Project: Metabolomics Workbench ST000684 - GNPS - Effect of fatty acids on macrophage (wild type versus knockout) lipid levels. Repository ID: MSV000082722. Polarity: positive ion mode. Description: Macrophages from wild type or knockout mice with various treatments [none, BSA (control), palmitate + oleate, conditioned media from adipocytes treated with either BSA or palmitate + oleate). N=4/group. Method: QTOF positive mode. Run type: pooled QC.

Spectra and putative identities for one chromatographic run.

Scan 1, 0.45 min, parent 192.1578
56.053(1.0)
59.051(3.4)
79.055(1.1)
81.070(1.4) <C6H9+>
98.097(13.4) <C6H12N+ (loss of C3H10O3)>
114.091(1.2) <C6H12NO+ (loss of C3H10O2)>
116.106(5.0) <C6H14NO+ (loss of C3H8O2)>
134.116(1.6)
138.125(1.3)
156.138(11.0) <C9H18NO+ (loss of 2 H2O)>
157.083(1.2)
174.103(1.2)
174.149(42.7) <C9H20NO2+ (loss of H2O)>
192.159(100.0) <precursor>
-> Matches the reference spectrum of Triisopropanolamine. Formula C9H21NO3, ion [M+H]+, structure CC(O)CN(CC(C)O)CC(C)O.

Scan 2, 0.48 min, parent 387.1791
93.070(2.3)
105.070(97.7) <C8H9+>
119.048(3.3)
121.065(10.1) <C8H9O+>
147.064(2.5)
267.122(4.9) <C14H19O5+>
281.103(3.4)
369.168(2.8)
387.181(100.0) <precursor>
-> Composition C22H27O6+; not identified further.

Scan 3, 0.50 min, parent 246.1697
109.100(11.9) <C8H13+>
119.085(12.1) <C9H11+>
133.101(24.7) <C10H13+>
151.111(37.8) <C10H15O+ (loss of C2H9NO3)>
161.095(11.8) <C11H13O+ (loss of CH11NO3)>
175.146(9.4)
179.106(34.1) <C11H15O2+ (loss of CH9NO2)>
183.133(12.0)
197.117(43.8) <C11H17O3+ (loss of CH7NO)>
211.132(100.0) <C12H19O3+ (loss of H2O + NH3)>
211.167(32.2)
229.143(87.5) <C12H21O4+ (loss of NH3)>
229.178(11.9)
246.171(44.9) <precursor>
-> Composition C12H24NO4+; not identified further.

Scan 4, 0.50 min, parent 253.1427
71.050(5.0)
91.055(10.3) <C7H7+>
101.060(5.4) <C5H9O2+>
105.068(5.5)
107.084(30.9) <C8H11+>
119.083(28.1)
133.064(11.5) <C9H9O+>
135.080(71.6) <C9H11O+>
151.074(8.7) <C9H11O2+>
193.126(5.8)
235.133(11.5) <C14H19O3+ (loss of H2O)>
235.173(18.9)
236.174(17.5)
253.142(100.0) <precursor>
-> Ion C14H21O4+, likely [M+H]+ of C14H20O4; structure open. Class: Benzene and substituted derivatives.
Candidates for C14H20O4 [M+H]+, with the chance of each: Cc1ccc(C2OCC(CO)(CO)CO2)cc1C (40%); none of these (60%)

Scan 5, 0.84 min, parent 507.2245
111.092(3.4)
165.027(2.4)
175.015(3.1)
331.132(14.4)
377.088(6.9) <C17H10FN8O2+>
387.195(8.9)
395.100(19.4) <C17H12FN8O3+>
433.149(6.9) <C21H18FN8O2+ (loss of C4H10O)>
451.165(100.0) <C21H20FN8O3+ (loss of C4H8)>
507.230(14.4) <precursor>
-> Ion C25H28FN8O3+; neutral C25H27FN8O3, RDBE 16; structure open.

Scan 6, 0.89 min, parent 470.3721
74.099(6.2)
89.060(6.2) <C4H9O2+>
102.127(6.5)
113.060(4.3) <C6H9O2+>
133.086(8.1) <C6H13O3+>
177.112(3.0) <C8H17O4+>
247.132(2.5)
259.224(1.9)
327.199(20.5) <C14H31O8+>
429.139(2.8)
453.177(3.4)
453.227(5.8)
453.340(35.5) <C23H49O8+ (loss of NH3)>
470.369(100.0) <precursor>
-> Ion C23H52NO8+, likely [M+NH4]+ of C23H48O8; structure open. Class: Organooxygen compounds.
Candidates for C23H48O8 [M+NH4]+, with the chance of each: CCCCCCCCCOCCOCCOCCOCCOCCOCCOCCO (45%); none of these (55%)

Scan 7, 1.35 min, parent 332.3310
58.067(2.7)
91.055(10.3) <C7H7+>
240.268(23.7) <C16H34N+ (loss of C7H8)>
332.331(100.0) <precursor>
-> [M]+ of C23H42N: Benzyl-dimethyl-tetradecylammonium, CCCCCCCCCCCCCC[N+](C)(C)Cc1ccccc1, or an isomer much like it. Class: Benzene and substituted derivatives.
Candidates for C23H42N [M]+, with the chance of each: Benzyl-dimethyl-tetradecylammonium, CCCCCCCCCCCCCC[N+](C)(C)Cc1ccccc1 (97%); none of these (3%)

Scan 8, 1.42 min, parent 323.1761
151.097(1.9)
223.086(7.7) <C14H11N2O+>
224.072(2.9)
238.075(2.5)
239.080(3.2) <C14H11N2O2+ (loss of C6H12)>
247.086(18.3)
249.101(2.3) <C16H13N2O+ (loss of C4H10O)>
262.978(2.6)
265.097(62.6) <C16H13N2O2+ (loss of C4H10)>
280.119(57.7) <C17H16N2O2+•>
281.128(13.7) <C17H17N2O2+ (loss of C3H6)>
305.245(2.4)
306.266(5.0)
323.176(100.0) <precursor>
-> Tentative: 1,4-Bis(N-isopropylamino)anthraquinone (C20H22N2O2, [M+H]+), C(C)(C)Nc1ccc(NC(C)C)c2c1C(=O)c1ccccc1C2=O, or a close isomer.

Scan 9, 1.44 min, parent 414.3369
119.085(3.1)
133.063(2.9)
133.099(2.9)
149.131(3.0)
161.132(4.6) <C12H17+>
215.178(3.3)
253.196(24.5) <C19H25+>
271.153(13.4)
271.207(4.4) <C19H27O+>
283.239(13.3)
379.301(16.4) <C27H39O+ (loss of H2O + NH3)>
397.201(11.7)
397.307(100.0) <C27H41O2+ (loss of NH3)>
414.333(79.8) <precursor>
-> Composition C27H44NO2+; not identified further.

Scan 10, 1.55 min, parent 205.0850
57.071(2.3)
93.034(5.8) <C6H5O+>
121.029(10.3) <C7H5O2+ (loss of C5H8O)>
145.009(3.1)
149.023(100.0) <C8H5O3+ (loss of C4H8)>
170.111(3.3)
-> Composition C12H13O3+; not identified further. Class: Benzene and substituted derivatives.

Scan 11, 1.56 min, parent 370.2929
121.065(13.1) <C8H9O+>
133.084(5.6)
141.069(6.4) <C11H9+>
142.077(30.8) <C11H10+•>
157.100(100.0) <C12H13+>
165.090(17.7) <C10H13O2+>
203.107(9.5) <C13H15O2+>
203.142(16.2) <C14H19O+>
209.113(4.4)
227.126(85.3) <C12H19O4+>
335.287(6.5)
353.265(16.2)
353.300(5.0)
370.295(66.8) <precursor>
-> Ion C21H40NO4+, likely [M+NH4]+ of C21H36O4; structure open.
Candidates for C21H36O4 [M+NH4]+, with the chance of each: CCCCCCC(C)(C)c1ccc(OCCOCCOCCO)cc1 (38%); none of these (62%)

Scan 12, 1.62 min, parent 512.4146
89.060(6.3) <C4H9O2+>
133.085(12.9) <C6H13O3+>
177.110(6.2)
184.073(2.5)
221.138(1.9)
239.149(1.7)
283.176(2.4) <C12H27O7+>
327.201(49.9) <C14H31O8+>
494.384(1.2)
495.390(14.6) <C26H55O8+ (loss of NH3)>
512.413(100.0) <precursor>
-> Ion C26H58NO8+, likely [M+NH4]+ of C26H54O8; structure open. Class: Organooxygen compounds.
Candidates for C26H54O8 [M+NH4]+, with the chance of each: Dodecylheptaglycol, CCCCCCCCCCCCOCCOCCOCCOCCOCCOCCOCCO (18%); CCCCCCCCCCC(C)OCCOCCOCCOCCOCCOCCOCCO (in silico) (7%); CCCCCCCC(CCCC)OCCOCCOCCOCCOCCOCCOCCO (6%); none of these (69%)

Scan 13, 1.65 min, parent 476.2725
133.087(1.2)
195.003(1.8) <C3H9NaO6P+>
313.272(11.7) <C19H37O3+>
364.175(1.4)
375.179(1.7)
415.221(9.6) <C19H37NaO6P+ (loss of C2H7NO)>
431.212(2.6)
433.232(54.3) <C19H39NaO7P+ (loss of C2H5N)>
435.172(4.3)
441.313(1.5)
441.346(1.4)
459.291(1.5)
459.332(1.9)
476.274(100.0) <precursor>
-> Level 3: C21H44NO7P | [M+Na]+ | LPE 16:0 or isomer. The spectrum gives chain length, not branching or attachment site. Class: lysophosphatidylethanolamine.

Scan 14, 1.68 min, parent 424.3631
89.060(15.3)
133.085(24.0)
151.095(2.7)
177.111(7.0)
195.120(3.1)
239.148(100.0) <C10H23O6+>
407.336(55.5) <C22H47O6+ (loss of NH3)>
424.362(90.0) <precursor>
-> [M+NH4]+ of C22H46O6: Laureth-5, CCCCCCCCCCCCOCCOCCOCCOCCOCCO, or an isomer much like it. Class: Organooxygen compounds.
Candidates for C22H46O6 [M+NH4]+, with the chance of each: Laureth-5, CCCCCCCCCCCCOCCOCCOCCOCCOCCO (46%); CCCCCCCCCCC(C)OCCOCCOCCOCCOCCO (4%); none of these (50%)

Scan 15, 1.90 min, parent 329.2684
98.984(12.0)
109.100(8.9) <C8H13+>
121.101(16.7) <C9H13+>
135.115(13.4)
149.022(11.0)
149.132(7.2) <C11H17+>
174.989(7.6)
219.209(38.1) <C16H27+>
237.219(54.9) <C16H29O+ (loss of C3H8O3)>
255.228(8.4)
311.257(73.6) <C19H35O3+ (loss of H2O)>
312.292(9.0)
313.149(19.8)
329.266(100.0) <precursor>
-> Ion C19H37O4+, likely [M+H]+ of C19H36O4; structure open. Class: Glycerolipids.

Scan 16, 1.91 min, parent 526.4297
89.060(6.2)
133.085(13.6)
177.110(7.4)
221.137(2.3)
239.148(2.1)
283.173(2.2)
327.200(57.7) <C14H31O8+>
509.187(1.6)
509.404(13.2) <C27H57O8+ (loss of NH3)>
526.430(100.0) <precursor>
-> Ion C27H60NO8+, likely [M+NH4]+ of C27H56O8; structure open. Class: Organooxygen compounds.

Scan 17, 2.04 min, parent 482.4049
89.060(13.0)
133.085(22.8)
177.111(12.9)
195.121(3.3)
239.146(3.8)
283.174(92.5) <C12H27O7+>
465.377(35.6) <C25H53O7+ (loss of NH3)>
482.403(100.0) <precursor>
-> Ion C25H56NO7+, likely [M+NH4]+ of C25H52O7; structure open. Class: Organooxygen compounds.
Candidates for C25H52O7 [M+NH4]+, with the chance of each: CCCCCCCCCCCCCOCCOCCOCCOCCOCCOCCO (22%); CCCCCCCCCCCC(C)OCCOCCOCCOCCOCCOCCO (in silico) (10%); none of these (68%)

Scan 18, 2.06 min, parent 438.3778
89.061(14.1)
133.086(24.3)
151.097(2.6)
177.111(6.7)
195.122(3.4)
239.149(100.0) <C10H23O6+>
266.284(21.6)
284.295(11.8)
364.260(2.3)
420.287(11.8)
421.352(54.1) <C23H49O6+ (loss of NH3)>
438.377(55.0) <precursor>
-> Ion C23H52NO6+, likely [M+NH4]+ of C23H48O6; structure open. Class: Organooxygen compounds.
Candidates for C23H48O6 [M+NH4]+, with the chance of each: 2-[2-[2-[2-(2-tridecoxyethoxy)ethoxy]ethoxy]ethoxy]ethanol, CCCCCCCCCCCCCOCCOCCOCCOCCOCCO (20%); CCCCCCCCCCCC(C)OCCOCCOCCOCCOCCO (in silico) (8%); CC(C)CC(C)CCCC(C)CCOCCOCCOCCOCCOCCO (3%); none of these (69%)

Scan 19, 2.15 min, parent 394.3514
89.060(18.1)
133.086(18.6)
151.096(4.1) <C6H15O4+>
177.112(6.2)
195.122(100.0) <C8H19O5+>
377.326(73.2) <C21H45O5+ (loss of NH3)>
394.352(53.4) <precursor>
-> Ion C21H48NO5+, likely [M+NH4]+ of C21H44O5; structure open. Class: Organooxygen compounds.
Candidates for C21H44O5 [M+NH4]+, with the chance of each: 2-[2-[2-(2-tridecoxyethoxy)ethoxy]ethoxy]ethanol, CCCCCCCCCCCCCOCCOCCOCCOCCO (26%); 2-[2-[2-[2-(11-methyldodecoxy)ethoxy]ethoxy]ethoxy]ethanol, CC(C)CCCCCCCCCCOCCOCCOCCOCCO (3%); none of these (71%)

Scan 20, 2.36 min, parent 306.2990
57.074(4.3)
71.087(3.1)
85.102(2.3)
88.113(3.3)
89.060(26.8)
107.070(68.2) <C4H11O3+>
219.175(5.9)
227.192(2.5)
227.202(3.4)
271.149(2.8)
271.252(3.0)
289.200(3.8)
289.274(100.0) <C17H37O3+ (loss of NH3)>
306.299(50.9) <precursor>
-> Ion C17H40NO3+, likely [M+NH4]+ of C17H36O3; structure open. Class: Organooxygen compounds.
Candidates for C17H36O3 [M+NH4]+, with the chance of each: 2-(2-tridecoxyethoxy)ethanol, CCCCCCCCCCCCCOCCOCCO (44%); 2-[2-(11-methyldodecoxy)ethoxy]ethanol, CC(C)CCCCCCCCCCOCCOCCO (3%); none of these (53%)

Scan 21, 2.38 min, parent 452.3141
89.060(2.7)
133.086(3.6)
239.147(20.3)
280.298(22.2) <C19H38N+>
293.175(1.4)
298.310(11.4) <C19H40NO+>
378.276(2.7) <C19H41NO4P+ (loss of C3H6O2)>
399.324(2.3)
409.266(1.4)
417.299(1.4)
417.335(2.4)
434.301(10.8) <C22H45NO5P+ (loss of H2O)>
435.366(11.1)
452.310(100.0) <precursor>
-> Lipid LPE O-17:1 (C22H46NO6P, [M+H]+); chains and positions are not fixed.

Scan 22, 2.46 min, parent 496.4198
89.060(9.5)
133.085(15.5)
177.112(8.6)
195.122(2.0)
239.149(2.5)
283.175(74.3) <C12H27O7+>
455.311(3.0)
479.394(25.2) <C26H55O7+ (loss of NH3)>
496.420(100.0) <precursor>
-> Ion C26H58NO7+, likely [M+NH4]+ of C26H54O7; structure open. Class: Organooxygen compounds.
Candidates for C26H54O7 [M+NH4]+, with the chance of each: 3,6,9,12,15,18-Hexaoxadotriacontan-1-ol, CCCCCCCCCCCCCCOCCOCCOCCOCCOCCOCCO (30%); CCCCCCCCCCCCC(C)OCCOCCOCCOCCOCCOCCO (in silico) (7%); none of these (63%)

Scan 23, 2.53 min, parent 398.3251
119.086(6.1) <C9H11+>
121.099(6.2)
135.115(6.4)
159.115(6.6)
175.149(7.4)
191.182(9.9)
264.132(6.2)
271.241(34.8) <C20H31+>
289.253(73.3) <C20H33O+>
338.289(7.8)
338.305(8.2) <C21H40NO2+ (loss of C2H4O2)>
363.287(48.5) <C23H39O3+ (loss of H2O + NH3)>
380.299(12.3)
381.299(100.0) <C23H41O4+ (loss of NH3)>
-> Composition C23H44NO4+; not identified further. Class: Glycerolipids.

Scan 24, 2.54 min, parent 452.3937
89.060(13.4)
133.085(22.2)
151.095(2.5)
177.111(7.0)
195.122(3.4)
239.149(100.0) <C10H23O6+>
435.368(51.7) <C24H51O6+ (loss of NH3)>
452.394(89.9) <precursor>
-> Ion C24H54NO6+, likely [M+NH4]+ of C24H50O6; structure open. Class: Organooxygen compounds.
Candidates for C24H50O6 [M+NH4]+, with the chance of each: CCCCCCCCCCCCCCOCCOCCOCCOCCOCCO (43%); CCCCCCCCCCCCC(C)OCCOCCOCCOCCOCCO (in silico) (5%); none of these (52%)

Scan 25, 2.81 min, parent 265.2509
55.056(3.6)
67.057(3.5)
69.071(3.6) <C5H9+>
81.073(4.0)
83.089(4.0)
93.070(6.4) <C7H9+>
95.085(4.9) <C7H11+>
121.030(3.7)
121.099(7.0)
123.117(4.7) <C9H15+>
135.117(7.0) <C10H15+>
149.023(21.9)
247.242(22.4) <C18H31+ (loss of H2O)>
265.252(100.0) <precursor>
-> Composition C18H33O+; not identified further. May be an in-source fragment.

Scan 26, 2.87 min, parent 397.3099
109.102(2.2) <C8H13+>
119.084(9.0) <C9H11+>
133.065(6.4) <C9H9O+>
135.078(2.9)
173.095(4.2) <C12H13O+>
197.126(3.0)
263.124(7.3)
269.226(3.3) <C20H29+>
337.287(2.7) <C25H37+ (loss of C2H4O2)>
361.297(4.5)
365.293(3.6)
379.298(13.1) <C27H39O+ (loss of H2O)>
379.354(3.5)
397.307(100.0) <precursor>
-> Composition C27H41O2+; not identified further.

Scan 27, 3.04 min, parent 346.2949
69.071(3.4)
85.101(2.3)
113.095(5.8) <C7H13O+>
199.168(100.0) <C12H23O2+>
329.005(2.6)
329.269(16.4) <C19H37O4+ (loss of NH3)>
346.295(17.7) <precursor>
-> Ion C19H40NO4+, likely [M+NH4]+ of C19H36O4; structure open.
Candidates for C19H36O4 [M+NH4]+, with the chance of each: (3-heptanoyloxy-2,2-dimethylpropyl) heptanoate, CCCCCCC(=O)OCC(C)(C)COC(=O)CCCCCC (28%); 4-heptanoyloxypentan-2-yl heptanoate, CCCCCCC(=O)OC(C)CC(C)OC(=O)CCCCCC (6%); 5-heptanoyloxypentyl heptanoate, CCCCCCC(=O)OCCCCCOC(=O)CCCCCC (4%); none of these (62%)

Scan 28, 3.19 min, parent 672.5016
171.101(2.2) <C9H15O3+>
227.128(9.8) <C12H19O4+>
239.232(1.9)
381.232(10.4)
399.239(31.2) <C21H35O7+>
467.373(16.4) <C28H51O5+>
483.370(16.5) <C28H51O6+>
531.407(4.1)
631.508(2.3)
637.460(29.2)
655.318(2.1)
655.481(4.1)
655.503(1.7)
672.503(100.0) <precursor>
-> Composition C37H70NO9+; not identified further. Class: Glycerolipids.

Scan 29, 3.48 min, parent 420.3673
171.136(2.5)
325.039(2.7)
385.330(100.0) <C23H45O4+ (loss of H2O + NH3)>
403.342(52.7) <C23H47O5+ (loss of NH3)>
-> Ion C23H50NO5+, likely [M+NH4]+ of C23H46O5; structure open.
Candidates for C23H46O5 [M+NH4]+, with the chance of each: [3-hydroxy-2,2-bis(hydroxymethyl)propyl] octadecanoate, CCCCCCCCCCCCCCCCCC(=O)OCC(CO)(CO)CO (7%); CC(C)CCCCCCCCCCCCCCC(=O)OCC(CO)(CO)CO (5%); none of these (88%)

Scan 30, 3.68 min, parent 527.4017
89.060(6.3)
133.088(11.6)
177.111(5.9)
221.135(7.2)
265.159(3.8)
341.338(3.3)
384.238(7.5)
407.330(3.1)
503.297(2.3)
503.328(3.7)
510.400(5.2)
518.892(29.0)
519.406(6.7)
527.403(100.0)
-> Unassigned.

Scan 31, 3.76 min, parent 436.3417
71.086(1.6)
113.131(2.1) <C8H17+>
149.023(41.8) <C8H5O3+>
167.034(7.1) <C8H7O4+>
261.040(1.4)
261.147(2.9)
279.158(6.3) <C16H23O4+>
377.129(5.3)
383.335(2.7)
391.284(48.2) <C24H39O4+ (loss of C2H7N)>
401.343(2.2)
419.309(1.5)
419.370(9.1)
436.342(100.0) <precursor>
-> Ion C26H46NO4+, likely [M+NH4]+ of C26H42O4; structure open. Class: Benzene and substituted derivatives.

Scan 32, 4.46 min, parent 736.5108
311.257(100.0) <C19H35O3+>
547.476(2.5)
701.475(7.0) <C38H70O9P+ (loss of H2O + NH3)>
719.481(25.5) <C38H72O10P+ (loss of NH3)>
736.514(23.2) <precursor>
-> Ion C38H75NO10P+, likely [M+NH4]+ of C38H71O10P; structure open. Class: Glycerophospholipids.

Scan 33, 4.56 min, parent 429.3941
59.064(2.6)
67.056(5.1)
88.109(2.3)
109.100(65.0) <C8H13+>
127.110(12.6)
267.264(10.3)
285.280(2.2)
383.327(2.8)
393.372(57.2) <C26H49O2+ (loss of 2 H2O)>
411.382(100.0) <C26H51O3+ (loss of H2O)>
412.351(3.1)
429.390(24.0) <precursor>
-> Ion C26H53O4+, likely [M+H]+ of C26H52O4; structure open. Class: Fatty Acyls.
